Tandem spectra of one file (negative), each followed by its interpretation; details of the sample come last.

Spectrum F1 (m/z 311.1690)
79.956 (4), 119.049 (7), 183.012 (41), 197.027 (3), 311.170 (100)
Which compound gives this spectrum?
Ion C17H27O3S-, likely [M-H]- of C17H28O3S; structure open. Observed at 163 s.
Peak formulas, by exact mass: 311.170: precursor | 197.027: C9H9O3S- (C8H18 lost) | 183.012: C8H7O3S- (C9H20 lost)
Candidates for C17H28O3S [M-H]-, with the chance of each: 4-undecan-3-ylbenzenesulfonic acid, CCCCCCCCC(CC)c1ccc(S(=O)(=O)O)cc1 13% | 4-undecan-6-ylbenzenesulfonic acid, CCCCCC(CCCCC)c1ccc(S(=O)(=O)O)cc1 11% | C11-LAS, CCCCCCC(CCCC)c1ccc(S(=O)(=O)O)cc1 7% | 4-undecan-2-ylbenzenesulfonic acid, CCCCCCCCCC(C)c1ccc(S(=O)(=O)O)cc1 7% | other 62%

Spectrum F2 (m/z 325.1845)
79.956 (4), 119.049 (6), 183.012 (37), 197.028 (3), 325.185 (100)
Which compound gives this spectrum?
Ion C18H29O3S-, likely [M-H]- of C18H30O3S; structure open. Likely class: Benzene and substituted derivatives. Observed at 164 s.
Peak formulas, by exact mass: 325.185: precursor | 197.028: C9H9O3S- (C9H20 lost) | 183.012: C8H7O3S- (C10H22 lost)
Candidates for C18H30O3S [M-H]-, with the chance of each: 4-dodecan-3-ylbenzenesulfonic acid, CCCCCCCCCC(CC)c1ccc(S(=O)(=O)O)cc1 14% | 2-dodecan-3-ylbenzenesulfonic acid, CCCCCCCCCC(CC)c1ccccc1S(=O)(=O)O 5% | 4-dodecan-2-ylbenzenesulfonic acid, CCCCCCCCCCC(C)c1ccc(S(=O)(=O)O)cc1 5% | other 76%

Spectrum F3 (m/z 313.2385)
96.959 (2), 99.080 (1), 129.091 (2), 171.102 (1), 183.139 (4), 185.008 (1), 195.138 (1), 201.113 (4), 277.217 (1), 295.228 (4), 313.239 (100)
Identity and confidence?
Ion C18H33O4-, likely [M-H]- of C18H34O4; structure open. Observed at 180 s.
Peak formulas, by exact mass: 313.239: precursor | 295.228: C18H31O3- (H2O lost) | 277.217: C18H29O2- (2 H2O lost) | 201.113: C10H17O4- (C8H16 lost) | 183.139: C11H19O2- (C7H14O2 lost) | 171.102: C9H15O3- (C9H18O lost) | 129.091: C7H13O2- (C11H20O2 lost)

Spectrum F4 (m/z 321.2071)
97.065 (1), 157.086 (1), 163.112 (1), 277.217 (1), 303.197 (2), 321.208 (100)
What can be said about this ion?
Ion formula C19H29O4-; adduct and structure open. Observed at 190 s.
Peak formulas, by exact mass: 321.208: precursor | 303.197: C19H27O3- (H2O lost) | 277.217: C18H29O2- (CO2 lost)

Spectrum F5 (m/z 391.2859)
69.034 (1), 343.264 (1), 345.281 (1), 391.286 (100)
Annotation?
Ion formula C24H39O4-; adduct and structure open. Observed at 196 s.
Peak formulas, by exact mass: 391.286: precursor | 345.281: C23H37O2- (CH2O2 lost) | 343.264: C23H35O2- (CH4O2 lost)

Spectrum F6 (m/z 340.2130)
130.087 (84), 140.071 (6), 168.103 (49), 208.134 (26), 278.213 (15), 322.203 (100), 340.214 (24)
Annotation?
Ion C18H30NO5-, likely [M-H]- of C18H31NO5; structure open. Observed at 200 s.
Peak formulas, by exact mass: 340.214: precursor | 322.203: C18H28NO4- (H2O lost) | 278.213: C17H28NO2- (CH2O3 lost) | 208.134: C12H18NO2- (C6H12O3 lost) | 168.103: C9H14NO2- (C9H16O3 lost)

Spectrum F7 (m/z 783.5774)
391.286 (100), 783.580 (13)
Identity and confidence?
Ion formula C48H79O8-; adduct and structure open. Another ion of the same compound would help confirm this. Observed at 204 s.
Peak formulas, by exact mass: 783.580: precursor | 391.286: C24H39O4-

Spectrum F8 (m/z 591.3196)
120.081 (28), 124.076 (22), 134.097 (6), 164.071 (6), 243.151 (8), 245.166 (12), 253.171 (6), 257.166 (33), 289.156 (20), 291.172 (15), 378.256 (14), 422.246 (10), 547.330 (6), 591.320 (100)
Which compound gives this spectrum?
Ion formula C33H43N4O6-; adduct and structure open. Likely class: Tetrapyrroles and derivatives. Observed at 206 s.
Peak formulas, by exact mass: 591.320: precursor | 547.330: C32H43N4O4- (CO2 lost) | 422.246: C25H32N3O3- (C8H11NO3 lost) | 378.256: C24H32N3O- | 291.172: C16H23N2O3- | 289.156: C16H21N2O3- | 257.166: C16H21N2O- | 253.171: C17H21N2- | 245.166: C15H21N2O- | 243.151: C15H19N2O- | 164.071: C9H10NO2- | 124.076: C5H8N4-•

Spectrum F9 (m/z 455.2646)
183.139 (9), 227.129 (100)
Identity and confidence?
Ion formula C24H39O8-; adduct and structure open. Likely class: Carboxylic acids and derivatives. Observed at 217 s.
Peak formulas, by exact mass: 227.129: C12H19O4- | 183.139: C11H19O2-

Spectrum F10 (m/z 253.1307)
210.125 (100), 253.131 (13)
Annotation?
Ion C11H17N4O3-, likely [M-H]- of C11H18N4O3; structure open. Observed at 293 s.
Peak formulas, by exact mass: 253.131: precursor | 210.125: C10H16N3O2- (HNCO lost)
Candidates for C11H18N4O3 [M-H]-, with the chance of each: NC(=O)CN1CCC(NC(=O)C2CCCN2)C1=O 7% | NC(=O)NCCCC1NC(=O)C2CCCN2C1=O (in silico) 3% | other 90%

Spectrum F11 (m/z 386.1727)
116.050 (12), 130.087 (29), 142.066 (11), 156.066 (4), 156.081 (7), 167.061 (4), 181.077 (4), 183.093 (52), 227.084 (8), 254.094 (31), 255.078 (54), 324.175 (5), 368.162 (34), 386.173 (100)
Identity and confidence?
Ion C20H24N3O5-, likely [M-H]- of C20H25N3O5; structure open. Observed at 326 s.
Peak formulas, by exact mass: 386.173: precursor | 368.162: C20H22N3O4- (H2O lost) | 255.078: C14H11N2O3- (C6H13NO2 lost) | 254.094: C14H12N3O2- (C6H12O3 lost) | 227.084: C13H11N2O2- (C7H13NO3 lost) | 183.093: C12H11N2- | 181.077: C12H9N2- | 167.061: C11H7N2- | 156.066: C7H10NO3- | 142.066: C10H8N- | 116.050: C8H6N-

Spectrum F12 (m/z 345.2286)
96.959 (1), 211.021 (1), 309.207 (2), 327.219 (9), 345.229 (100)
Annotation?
Ion C18H33O6-, likely [M-H]- of C18H34O6; structure open. Observed at 331 s.
Peak formulas, by exact mass: 345.229: precursor | 327.219: C18H31O5- (H2O lost) | 309.207: C18H29O4- (2 H2O lost)
Candidates for C18H34O6 [M-H]-, with the chance of each: Phloionic acid, O=C(O)CCCCCCCC(O)C(O)CCCCCCCC(=O)O 23% | O=C(O)CCCCCCCCC(O)C(O)CCCCCCC(=O)O (in silico) 5% | 13-(2,3-dihydroxycyclopentyl)-6,7-dihydroxytridecanoic acid, O=C(O)CCCCC(O)C(O)CCCCCCC1CCC(O)C1O 4% | O=C(O)CCCCCCCCCC(O)C(O)CCCCCC(=O)O (in silico) 3% | other 65%

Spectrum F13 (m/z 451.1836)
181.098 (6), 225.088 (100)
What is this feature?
Ion formula C20H27N4O8-; adduct and structure open. Likely class: Carboxylic acids and derivatives. Another ion of the same compound would help confirm this. Observed at 345 s.
Peak formulas, by exact mass: 225.088: C10H13N2O4- | 181.098: C9H13N2O2-

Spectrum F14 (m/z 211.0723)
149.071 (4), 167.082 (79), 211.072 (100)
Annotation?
Ion C9H11N2O4-, likely [M-H]- of C9H12N2O4; structure open. Observed at 349 s.
Peak formulas, by exact mass: 211.072: precursor | 167.082: C8H11N2O2- (CO2 lost)

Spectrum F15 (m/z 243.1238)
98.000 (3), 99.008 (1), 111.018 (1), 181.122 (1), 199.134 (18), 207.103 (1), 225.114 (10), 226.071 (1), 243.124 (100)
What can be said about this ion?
Ion C12H19O5-, likely [M-H]- of C12H20O5; structure open. Observed at 417 s.
Peak formulas, by exact mass: 243.124: precursor | 225.114: C12H17O4- (H2O lost) | 207.103: C12H15O3- (2 H2O lost) | 199.134: C11H19O3- (CO2 lost)
Candidates for C12H20O5 [M-H]-, with the chance of each: 4-Oxododecanedioic acid, O=C(O)CCCCCCCC(=O)CCC(=O)O 10% | other 90%

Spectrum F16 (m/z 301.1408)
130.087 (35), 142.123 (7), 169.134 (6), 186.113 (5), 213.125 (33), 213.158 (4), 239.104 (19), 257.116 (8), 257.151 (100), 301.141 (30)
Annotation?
Ion C13H21N2O6-, likely [M-H]- of C13H22N2O6; structure open. Observed at 420 s.
Peak formulas, by exact mass: 301.141: precursor | 257.151: C12H21N2O4- (CO2 lost) | 239.104: C11H15N2O4- (C2H6O2 lost) | 213.125: C10H17N2O3- (C3H4O3 lost) | 186.113: C9H16NO3- (C4H5NO3 lost) | 169.134: C9H17N2O- (C4H4O5 lost) | 142.123: C8H16NO- (C5H5NO5 lost)

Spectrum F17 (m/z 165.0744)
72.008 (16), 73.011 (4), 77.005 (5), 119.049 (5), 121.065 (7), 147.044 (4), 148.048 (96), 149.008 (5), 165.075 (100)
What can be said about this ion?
No annotation. Observed at 424 s.

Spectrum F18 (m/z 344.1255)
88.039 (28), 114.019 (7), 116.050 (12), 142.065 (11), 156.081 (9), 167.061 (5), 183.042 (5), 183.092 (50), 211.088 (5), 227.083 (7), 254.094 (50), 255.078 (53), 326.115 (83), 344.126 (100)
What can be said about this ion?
Ion C17H18N3O5-; neutral C17H19N3O5, RDBE 10; structure open. Observed at 461 s.
Peak formulas, by exact mass: 344.126: precursor | 326.115: C17H16N3O4- (H2O lost) | 255.078: C14H11N2O3- (C3H7NO2 lost) | 254.094: C14H12N3O2- (C3H6O3 lost) | 227.083: C13H11N2O2- (C4H7NO3 lost) | 211.088: C13H11N2O- (C4H7NO4 lost) | 183.092: C12H11N2- (C5H7NO5 lost) | 183.042: C7H7N2O4- (C10H11NO lost) | 156.081: C11H10N- (C6H8N2O5 lost)

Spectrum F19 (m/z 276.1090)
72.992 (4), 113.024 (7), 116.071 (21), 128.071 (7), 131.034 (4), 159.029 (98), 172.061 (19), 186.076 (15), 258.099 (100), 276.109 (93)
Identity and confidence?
Ion formula C11H18NO7-; adduct and structure open. Observed at 471 s.
Peak formulas, by exact mass: 276.109: precursor | 258.099: C11H16NO6- (H2O lost) | 172.061: C7H10NO4- (C4H8O3 lost) | 159.029: C6H7O5- (C5H11NO2 lost) | 116.071: C5H10NO2- (C6H8O5 lost) | 113.024: C5H5O3- (C6H13NO4 lost)

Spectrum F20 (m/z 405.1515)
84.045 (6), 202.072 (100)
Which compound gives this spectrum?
Ion formula C16H25N2O10-; adduct and structure open. Observed at 478 s.
Peak formulas, by exact mass: 202.072: C8H12NO5-

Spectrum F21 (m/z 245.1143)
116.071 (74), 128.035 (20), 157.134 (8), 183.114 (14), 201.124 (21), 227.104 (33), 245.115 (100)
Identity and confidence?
Val-Glu, C10H18N2O5, [M-H]-, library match (level 2). SMILES OC(=O)CCC(NC(=O)C(N)C(C)C)C(=O)O. Observed at 619 s.
Peak formulas, by exact mass: 245.115: precursor | 227.104: C10H15N2O4- (H2O lost) | 201.124: C9H17N2O3- (CO2 lost) | 183.114: C9H15N2O2- (CH2O3 lost) | 157.134: C8H17N2O- (C2O4 lost) | 128.035: C5H6NO3- (C5H11NO2 lost)

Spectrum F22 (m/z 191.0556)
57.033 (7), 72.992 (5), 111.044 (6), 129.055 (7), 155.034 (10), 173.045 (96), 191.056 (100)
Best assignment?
Ion formula C7H11O6-; adduct and structure open. Possibly formed in the source. Observed at 674 s.
Peak formulas, by exact mass: 191.056: precursor | 173.045: C7H9O5- (H2O lost)

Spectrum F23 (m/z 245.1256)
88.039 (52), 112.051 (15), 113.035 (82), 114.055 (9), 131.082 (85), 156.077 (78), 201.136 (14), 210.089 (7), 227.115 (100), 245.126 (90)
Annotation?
Ion formula C9H17N4O4-; adduct and structure open. Likely class: Carboxylic acids and derivatives. Observed at 806 s.
Peak formulas, by exact mass: 245.126: precursor | 227.115: C9H15N4O3- (H2O lost) | 210.089: C9H12N3O3- (H2O + NH3 lost) | 201.136: C8H17N4O2- (CO2 lost) | 156.077: C6H10N3O2- (C3H7NO2 lost)

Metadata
Sample origin: Homo sapiens
Mass spectrometer: Thermo Q Exactive HF hybrid Orbitrap
Study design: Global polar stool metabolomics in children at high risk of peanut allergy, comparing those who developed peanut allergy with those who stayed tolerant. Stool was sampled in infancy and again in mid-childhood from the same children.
Sample: time: infancy; material: feces; clinical group: not peanut allergic (tolerant); chromatography: HILIC; SeQuant ZIC-pHILIC (150 x 2.1 mm,5um); allergic infant: Tolerant infant
Project: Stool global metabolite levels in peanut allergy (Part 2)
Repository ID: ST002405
